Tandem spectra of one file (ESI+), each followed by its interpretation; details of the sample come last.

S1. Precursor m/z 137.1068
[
m/z: 54.033, relInt: 100, annotation: C3H4N+
m/z: 55.936, relInt: 23
m/z: 56.048, relInt: 11, annotation: C3H6N+
m/z: 65.039, relInt: 13, annotation: C5H5+
m/z: 78.034, relInt: 14, annotation: C5H4N+
m/z: 79.039, relInt: 7
m/z: 80.045, relInt: 18
m/z: 95.055, relInt: 8
]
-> Composition C8H13N2+; not identified further. Eluted at 30 s.
Chance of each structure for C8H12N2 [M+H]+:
  Octanedinitrile, N#CCCCCCCC#N: 14%
  N,N'-bis(prop-2-ynyl)ethane-1,2-diamine, C#CCNCCNCC#C: 8%
  not listed: 78%

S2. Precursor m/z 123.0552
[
m/z: 50.016, relInt: 42
m/z: 51.023, relInt: 44, annotation: C4H3+
m/z: 52.019, relInt: 58, annotation: C3H2N+
m/z: 52.029, relInt: 100
m/z: 53.040, relInt: 8
m/z: 55.933, relInt: 23
m/z: 78.032, relInt: 53, annotation: C5H4N+
m/z: 80.046, relInt: 15
]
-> Ion C6H7N2O+, likely [M+H]+ of C6H6N2O; structure open. Eluted at 26 s.
Chance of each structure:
  Nicotinamide, NC(=O)c1cccnc1 as [M+H]+: 37%
  pyridin-1-ium-1-carboxamide, NC(=O)[n+]1ccccc1 as [M+H]+: 5%
  [O-][NH+]=Cc1ccccn1 as [M+H]+: 5%
  Isonicotinamide, NC(=O)c1ccncc1 as [M+H]+: 4%
  2-phenyl-1-oxa-2-azonia-3-azanidacyclopropane, c1ccc([NH+]2[N-]O2)cc1 as [M+H]+: 3%
  not listed: 46%

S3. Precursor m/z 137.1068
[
m/z: 52.025, relInt: 22
m/z: 53.036, relInt: 13
m/z: 54.033, relInt: 100, annotation: C3H4N+
m/z: 55.932, relInt: 12
m/z: 69.044, relInt: 13, annotation: C3H5N2+
m/z: 69.052, relInt: 4
m/z: 80.047, relInt: 27
m/z: 81.040, relInt: 7
m/z: 95.062, relInt: 50, annotation: C5H7N2+
]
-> Ion C8H13N2+, likely [M+H]+ of C8H12N2; structure open. Eluted at 31 s.
Chance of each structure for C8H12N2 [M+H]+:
  2,3,5,6-Tetramethylpyrazine, Cc1nc(C)c(C)nc1C: 34%
  not listed: 66%

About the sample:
Organism or sample type: Antarctic bacteria
Acquired on: Agilent QTOF
Medium: YES
Title: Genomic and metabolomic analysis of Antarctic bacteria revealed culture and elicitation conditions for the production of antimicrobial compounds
